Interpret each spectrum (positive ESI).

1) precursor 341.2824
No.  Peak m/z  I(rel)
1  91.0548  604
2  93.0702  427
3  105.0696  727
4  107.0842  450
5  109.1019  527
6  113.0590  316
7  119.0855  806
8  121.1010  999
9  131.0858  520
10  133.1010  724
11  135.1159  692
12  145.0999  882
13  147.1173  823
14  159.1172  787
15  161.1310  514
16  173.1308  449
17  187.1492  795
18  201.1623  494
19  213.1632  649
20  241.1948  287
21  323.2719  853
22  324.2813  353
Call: Assigned ions: 323.2719 C24H35+, 145.0999 C11H13+, 121.1010 C9H13+. The ion is C24H37O+. Likely class: Steroids and steroid derivatives. (p = 1.00). Elutes at 8.9 min.

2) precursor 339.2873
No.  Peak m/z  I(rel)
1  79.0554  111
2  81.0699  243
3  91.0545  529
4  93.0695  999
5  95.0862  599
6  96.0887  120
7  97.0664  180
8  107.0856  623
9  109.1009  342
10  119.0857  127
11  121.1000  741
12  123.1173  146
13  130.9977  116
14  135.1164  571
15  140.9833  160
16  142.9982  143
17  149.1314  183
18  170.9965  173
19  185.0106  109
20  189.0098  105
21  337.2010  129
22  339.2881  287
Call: The ion is C21H39O3+. (p = 0.99). Elutes at 10.9 min.

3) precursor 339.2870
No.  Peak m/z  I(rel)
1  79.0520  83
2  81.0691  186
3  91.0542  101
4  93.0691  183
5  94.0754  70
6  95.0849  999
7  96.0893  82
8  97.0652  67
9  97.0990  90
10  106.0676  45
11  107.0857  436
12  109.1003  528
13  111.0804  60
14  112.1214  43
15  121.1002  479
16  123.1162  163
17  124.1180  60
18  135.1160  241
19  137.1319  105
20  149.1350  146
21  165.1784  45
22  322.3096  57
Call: Main product ions: 109.1003 C8H13+, 95.0849 C7H11+. The ion is C21H39O3+. Likely class: Glycerolipids. (p = 1.00). Elutes at 10.5 min.

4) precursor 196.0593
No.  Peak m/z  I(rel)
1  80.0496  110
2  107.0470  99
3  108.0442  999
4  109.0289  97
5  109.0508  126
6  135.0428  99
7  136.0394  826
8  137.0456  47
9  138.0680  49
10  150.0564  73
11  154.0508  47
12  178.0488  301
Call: Formula C9H9NO4, ion [M+H]+. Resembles N-Acetyl Mesalazine (CC(=O)Nc1ccc(O)c(C(=O)O)c1) but not peak for peak; possibly an isomer. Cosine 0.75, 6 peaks. Elutes at 1.1 min.

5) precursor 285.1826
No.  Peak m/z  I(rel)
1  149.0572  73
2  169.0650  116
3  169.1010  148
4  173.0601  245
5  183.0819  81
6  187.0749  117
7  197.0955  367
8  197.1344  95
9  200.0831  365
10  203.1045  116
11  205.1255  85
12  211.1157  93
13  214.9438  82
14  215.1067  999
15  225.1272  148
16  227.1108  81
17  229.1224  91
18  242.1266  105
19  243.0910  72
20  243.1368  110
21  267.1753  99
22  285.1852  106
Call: Fragment formulas: 215.1067 C14H15O2+, 197.0955 C14H13O+, 173.0601 C11H9O2+, 169.1010 C13H13+. The ion is C19H25O2+. May be an in-source fragment. (p = 1.00). Elutes at 6.9 min.

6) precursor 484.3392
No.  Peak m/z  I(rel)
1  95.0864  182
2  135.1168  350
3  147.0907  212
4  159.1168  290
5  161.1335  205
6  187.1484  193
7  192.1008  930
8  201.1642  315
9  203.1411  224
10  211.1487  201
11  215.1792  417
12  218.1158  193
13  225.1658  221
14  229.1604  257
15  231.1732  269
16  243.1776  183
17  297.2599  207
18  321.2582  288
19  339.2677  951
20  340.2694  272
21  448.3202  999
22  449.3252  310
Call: Fragment formulas: 448.3202 C30H42NO2+, 339.2677 C24H35O+. Likely formula C30H45NO4 ([M+H]+, ion C30H46NO4+). Likely class: Steroids and steroid derivatives. (p = 0.94). Elutes at 6.9 min.
Chance of each structure for C30H45NO4 [M+H]+: CC(CCC(=O)Nc1ccccc1O)C1CCC2C3CCC4CC(O)CCC4(C)C3CC(O)C12C (in silico): 13%; not listed: 87%

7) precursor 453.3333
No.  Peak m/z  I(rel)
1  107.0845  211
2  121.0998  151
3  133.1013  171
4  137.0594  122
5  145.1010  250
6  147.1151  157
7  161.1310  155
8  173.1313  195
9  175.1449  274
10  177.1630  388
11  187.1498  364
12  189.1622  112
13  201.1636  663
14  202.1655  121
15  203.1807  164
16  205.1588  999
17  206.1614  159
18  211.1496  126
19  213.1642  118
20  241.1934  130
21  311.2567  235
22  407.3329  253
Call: Fragments: 205.1588 C14H21O+, 201.1636 C15H21+, 177.1630 C13H21+. The ion is C30H45O3+. (p = 1.00). Elutes at 6.3 min.
Chance of each structure for C30H48O5 [M+H-2H2O]+: euscaphic acid, CC1CCC2(C(=O)O)CCC3(C)C(=CCC4C5(C)CC(O)C(O)C(C)(C)C5CCC43C)C2C1(C)O: 28%; not listed: 72%

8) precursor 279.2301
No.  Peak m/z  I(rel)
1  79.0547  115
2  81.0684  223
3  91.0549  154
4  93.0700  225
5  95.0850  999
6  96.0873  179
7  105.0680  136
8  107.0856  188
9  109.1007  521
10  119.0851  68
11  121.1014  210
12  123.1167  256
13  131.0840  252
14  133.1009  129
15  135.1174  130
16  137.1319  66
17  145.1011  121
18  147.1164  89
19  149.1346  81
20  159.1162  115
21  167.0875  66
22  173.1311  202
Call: Fragments: 123.1167 C9H15+, 121.1014 C9H13+, 109.1007 C8H13+, 107.0856 C8H11+, 95.0850 C7H11+, 93.0700 C7H9+. The ion is C18H31O2+. Likely class: Fatty Acyls. (p = 1.00). Elutes at 7.6 min.

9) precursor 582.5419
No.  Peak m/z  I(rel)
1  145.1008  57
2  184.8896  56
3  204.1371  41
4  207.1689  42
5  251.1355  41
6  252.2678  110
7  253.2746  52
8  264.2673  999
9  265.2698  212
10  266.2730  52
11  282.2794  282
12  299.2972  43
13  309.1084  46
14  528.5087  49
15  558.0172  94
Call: Likely formula C36H71NO4 ([M+H]+, ion C36H72NO4+). Likely class: Sphingolipids. (p = 0.96). Elutes at 14.6 min.

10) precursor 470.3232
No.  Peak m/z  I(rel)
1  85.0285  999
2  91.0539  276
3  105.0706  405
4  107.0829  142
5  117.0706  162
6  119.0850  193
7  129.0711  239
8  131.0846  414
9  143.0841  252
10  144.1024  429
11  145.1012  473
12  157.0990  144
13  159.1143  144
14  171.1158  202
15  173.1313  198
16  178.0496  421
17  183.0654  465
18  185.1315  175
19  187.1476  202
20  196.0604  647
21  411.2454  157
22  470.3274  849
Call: Main product ions: 196.0604 C9H10NO4+, 85.0285 C4H5O2+. The ion is C29H44NO4+. (p = 0.98). Elutes at 7.1 min.

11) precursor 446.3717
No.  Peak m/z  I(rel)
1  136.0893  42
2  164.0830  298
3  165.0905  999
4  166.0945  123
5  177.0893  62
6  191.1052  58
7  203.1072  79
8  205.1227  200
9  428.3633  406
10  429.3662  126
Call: Assigned ions: 428.3633 C27H46N3O+, 165.0905 C10H13O2+. Ion C27H48N3O2+; neutral C27H47N3O2, RDBE 6; structure open. Elutes at 13.2 min.

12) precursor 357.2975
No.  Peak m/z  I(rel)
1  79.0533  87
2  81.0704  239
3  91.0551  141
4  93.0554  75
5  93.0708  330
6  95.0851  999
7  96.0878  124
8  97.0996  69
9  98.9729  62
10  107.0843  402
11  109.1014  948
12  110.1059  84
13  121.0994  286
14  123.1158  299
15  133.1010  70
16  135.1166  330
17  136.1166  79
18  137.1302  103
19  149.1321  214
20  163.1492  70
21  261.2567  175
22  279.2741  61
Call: Assigned ions: 109.1014 C8H13+, 95.0851 C7H11+. Likely formula C21H40O4 ([M+H]+, ion C21H41O4+). (p = 0.95). Elutes at 10.5 min.

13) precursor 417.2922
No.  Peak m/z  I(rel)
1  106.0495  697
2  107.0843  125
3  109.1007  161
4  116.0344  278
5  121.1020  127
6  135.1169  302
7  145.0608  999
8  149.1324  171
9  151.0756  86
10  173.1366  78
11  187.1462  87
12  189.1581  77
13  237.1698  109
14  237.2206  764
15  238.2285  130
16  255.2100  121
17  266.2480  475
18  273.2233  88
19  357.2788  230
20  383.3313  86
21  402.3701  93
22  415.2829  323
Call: Peaks explained: 266.2480 C17H32NO+, 237.2206 C16H29O+, 145.0608 C5H9N2O3+, 135.1169 C10H15+, 116.0344 C4H6NO3+, 106.0495 C3H8NO3+. Likely formula C21H40N2O6 ([M+H]+, ion C21H41N2O6+). (p = 0.91). Elutes at 6.8 min.
Chance of each structure for C21H40N2O6 [M+H]+: CCCCCCCCCCCCCC(O)CC(=O)NCC(=O)NC(CO)C(=O)O (in silico): 13%; CC(C)CCCCCCCCCCC(O)CC(=O)NCC(=O)NC(CO)C(=O)O (in silico): 7%; not listed: 80%

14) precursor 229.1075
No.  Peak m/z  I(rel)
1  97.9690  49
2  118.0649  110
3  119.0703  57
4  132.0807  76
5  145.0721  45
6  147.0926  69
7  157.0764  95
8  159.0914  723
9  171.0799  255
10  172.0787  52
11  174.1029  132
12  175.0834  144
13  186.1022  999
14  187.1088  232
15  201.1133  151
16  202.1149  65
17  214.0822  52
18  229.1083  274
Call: Fragment formulas: 201.1133 C11H13N4+, 186.1022 C11H12N3+, 159.0914 C10H11N2+. Likely formula C12H12N4O ([M+H]+, ion C12H13N4O+). (p = 0.93). Elutes at 2.9 min.

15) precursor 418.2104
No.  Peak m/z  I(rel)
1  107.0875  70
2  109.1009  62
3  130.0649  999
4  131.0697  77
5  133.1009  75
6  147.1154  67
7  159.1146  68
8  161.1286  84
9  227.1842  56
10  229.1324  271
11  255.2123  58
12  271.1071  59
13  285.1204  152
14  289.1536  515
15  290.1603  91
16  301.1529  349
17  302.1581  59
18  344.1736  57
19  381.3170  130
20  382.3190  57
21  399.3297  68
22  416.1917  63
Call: Likely formula C25H27N3O3 ([M+H]+, ion C25H28N3O3+). (p = 0.90). Elutes at 5.5 min.

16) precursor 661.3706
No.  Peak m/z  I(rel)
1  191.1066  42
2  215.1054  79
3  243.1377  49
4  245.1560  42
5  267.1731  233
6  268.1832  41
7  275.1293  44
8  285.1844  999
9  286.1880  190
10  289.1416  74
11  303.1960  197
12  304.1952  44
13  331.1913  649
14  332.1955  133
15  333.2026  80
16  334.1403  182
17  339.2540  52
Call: Fragment formulas: 331.1913 C20H27O4+, 303.1960 C19H27O3+, 289.1416 C17H21O4+, 285.1844 C19H25O2+, 267.1731 C19H23O+, 215.1054 C14H15O2+. The ion is C40H53O8+. Likely class: Prenol lipids. (p = 0.99). Elutes at 6.9 min.

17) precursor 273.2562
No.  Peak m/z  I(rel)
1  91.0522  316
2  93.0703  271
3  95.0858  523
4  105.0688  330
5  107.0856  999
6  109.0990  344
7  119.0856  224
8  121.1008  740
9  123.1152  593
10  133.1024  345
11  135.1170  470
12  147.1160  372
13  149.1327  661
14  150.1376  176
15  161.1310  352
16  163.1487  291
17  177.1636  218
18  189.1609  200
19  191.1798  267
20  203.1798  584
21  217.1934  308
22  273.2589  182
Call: Assigned ions: 203.1798 C15H23+, 149.1327 C11H17+, 121.1008 C9H13+, 107.0856 C8H11+. The ion is C20H33+. (p = 1.00). Elutes at 8.7 min.

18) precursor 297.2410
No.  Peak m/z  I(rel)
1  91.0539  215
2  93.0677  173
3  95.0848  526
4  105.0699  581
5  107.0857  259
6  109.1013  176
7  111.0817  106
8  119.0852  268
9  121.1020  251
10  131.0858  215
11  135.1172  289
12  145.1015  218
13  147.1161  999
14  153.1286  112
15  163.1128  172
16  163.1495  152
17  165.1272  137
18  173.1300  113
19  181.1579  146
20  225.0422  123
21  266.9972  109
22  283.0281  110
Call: Fragments: 147.1161 C11H15+, 135.1172 C10H15+, 105.0699 C8H9+, 95.0848 C7H11+. The ion is C18H33O3+. (p = 1.00). Elutes at 8.7 min.

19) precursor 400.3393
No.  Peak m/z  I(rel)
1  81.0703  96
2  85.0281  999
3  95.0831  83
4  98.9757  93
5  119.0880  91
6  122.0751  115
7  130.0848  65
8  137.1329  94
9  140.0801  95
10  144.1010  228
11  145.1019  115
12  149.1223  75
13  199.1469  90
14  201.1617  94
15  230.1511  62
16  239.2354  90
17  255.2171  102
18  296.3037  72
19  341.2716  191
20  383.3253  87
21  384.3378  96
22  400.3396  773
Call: The ion is C23H46NO4+. Likely class: Fatty Acyls. (p = 1.00). Elutes at 7.5 min.

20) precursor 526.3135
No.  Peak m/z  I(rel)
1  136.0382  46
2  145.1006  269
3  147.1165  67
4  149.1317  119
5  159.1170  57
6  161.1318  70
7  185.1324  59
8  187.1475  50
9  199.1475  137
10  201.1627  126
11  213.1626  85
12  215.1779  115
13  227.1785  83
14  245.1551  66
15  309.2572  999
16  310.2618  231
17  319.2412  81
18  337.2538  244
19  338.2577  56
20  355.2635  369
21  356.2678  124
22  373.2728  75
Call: Fragment formulas: 355.2635 C24H35O2+, 337.2538 C21H37OS+, 309.2572 C23H33+, 145.1006 C11H13+. Formula only (level 4): C28H47NO6S, [M+H]+. Elutes at 6.6 min.

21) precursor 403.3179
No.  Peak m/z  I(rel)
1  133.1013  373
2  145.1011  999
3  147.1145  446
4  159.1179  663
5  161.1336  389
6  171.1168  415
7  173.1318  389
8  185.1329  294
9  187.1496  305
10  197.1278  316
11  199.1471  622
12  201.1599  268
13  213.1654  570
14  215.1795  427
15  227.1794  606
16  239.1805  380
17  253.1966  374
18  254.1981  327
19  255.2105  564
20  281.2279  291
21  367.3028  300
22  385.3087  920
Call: Fragments: 385.3087 C26H41O2+, 255.2105 C19H27+, 227.1794 C17H23+, 215.1795 C16H23+, 199.1471 C15H19+, 145.1011 C11H13+. C26H46O5, [M+H-2H2O]+, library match (level 2). SMILES CC(CCC(O)CCO)C1CCC2C3C(O)CC4CC(O)CCC4(C)C3CC(O)C12C. Elutes at 5.1 min.

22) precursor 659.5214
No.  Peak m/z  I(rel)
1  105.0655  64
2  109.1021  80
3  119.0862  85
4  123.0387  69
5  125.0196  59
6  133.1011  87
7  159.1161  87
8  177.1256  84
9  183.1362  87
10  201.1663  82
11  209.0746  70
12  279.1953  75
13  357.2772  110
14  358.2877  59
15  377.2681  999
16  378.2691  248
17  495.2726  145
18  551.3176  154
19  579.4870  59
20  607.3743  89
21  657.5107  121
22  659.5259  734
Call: Fragments: 377.2681 C23H37O4+, 357.2772 C24H37O2+. The ion is C41H71O6+. (p = 0.90). Elutes at 14.5 min.

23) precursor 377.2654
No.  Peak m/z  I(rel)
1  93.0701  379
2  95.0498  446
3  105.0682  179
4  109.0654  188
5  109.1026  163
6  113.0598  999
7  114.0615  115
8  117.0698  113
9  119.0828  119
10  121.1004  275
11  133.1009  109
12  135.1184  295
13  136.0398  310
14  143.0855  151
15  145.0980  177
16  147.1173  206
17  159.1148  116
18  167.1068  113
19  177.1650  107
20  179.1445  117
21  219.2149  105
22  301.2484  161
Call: Assigned ions: 113.0598 C6H9O2+, 95.0498 C6H7O+. The ion is C23H37O4+. (p = 0.94). Elutes at 10.6 min.

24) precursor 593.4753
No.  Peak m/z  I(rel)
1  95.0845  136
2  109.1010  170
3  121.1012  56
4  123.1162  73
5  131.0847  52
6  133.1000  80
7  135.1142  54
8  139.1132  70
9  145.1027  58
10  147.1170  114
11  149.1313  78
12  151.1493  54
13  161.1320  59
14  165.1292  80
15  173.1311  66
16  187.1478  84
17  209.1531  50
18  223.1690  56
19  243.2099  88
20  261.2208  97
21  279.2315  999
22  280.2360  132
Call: Fragment formulas: 279.2315 C18H31O2+, 109.1010 C8H13+, 95.0845 C7H11+. The ion is C36H65O6+. (p = 1.00). Elutes at 8.7 min.

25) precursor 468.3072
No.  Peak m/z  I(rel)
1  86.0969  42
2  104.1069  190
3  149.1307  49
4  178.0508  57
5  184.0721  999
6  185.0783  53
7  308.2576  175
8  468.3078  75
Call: Fragments: 308.2576 C19H34NO2+, 184.0721 C5H15NO4P+, 104.1069 C5H14NO+. lysophosphatidylcholine; LPC 14:0; C22H46NO7P; [M+H]+. Elutes at 6.1 min.

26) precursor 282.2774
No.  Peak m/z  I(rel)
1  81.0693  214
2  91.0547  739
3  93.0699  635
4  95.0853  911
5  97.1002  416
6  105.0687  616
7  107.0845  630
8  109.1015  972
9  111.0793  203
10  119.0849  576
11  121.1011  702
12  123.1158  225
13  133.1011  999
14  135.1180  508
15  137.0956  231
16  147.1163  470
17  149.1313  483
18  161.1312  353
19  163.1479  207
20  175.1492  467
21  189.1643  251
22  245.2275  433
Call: The ion is C18H36NO+. (p = 0.95). Elutes at 10.9 min.

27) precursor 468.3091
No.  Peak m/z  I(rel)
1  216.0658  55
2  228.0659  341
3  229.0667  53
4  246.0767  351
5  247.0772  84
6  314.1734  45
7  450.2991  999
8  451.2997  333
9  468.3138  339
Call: Peaks explained: 450.2991 C29H40NO3+, 246.0767 C13H12NO4+, 228.0659 C13H10NO3+, 216.0658 C12H10NO3+. The ion is C29H42NO4+. (p = 0.92). Elutes at 13.6 min.

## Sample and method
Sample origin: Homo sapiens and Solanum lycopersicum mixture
Mass spectrometer: maXis
Serum percent: 0
Extract: 70/30 methanol/water, SPE Oasis HLB
Material: mixture of human serum (NIST SRM 1950), human fecal extracts and tomato seedling extract
Dataset: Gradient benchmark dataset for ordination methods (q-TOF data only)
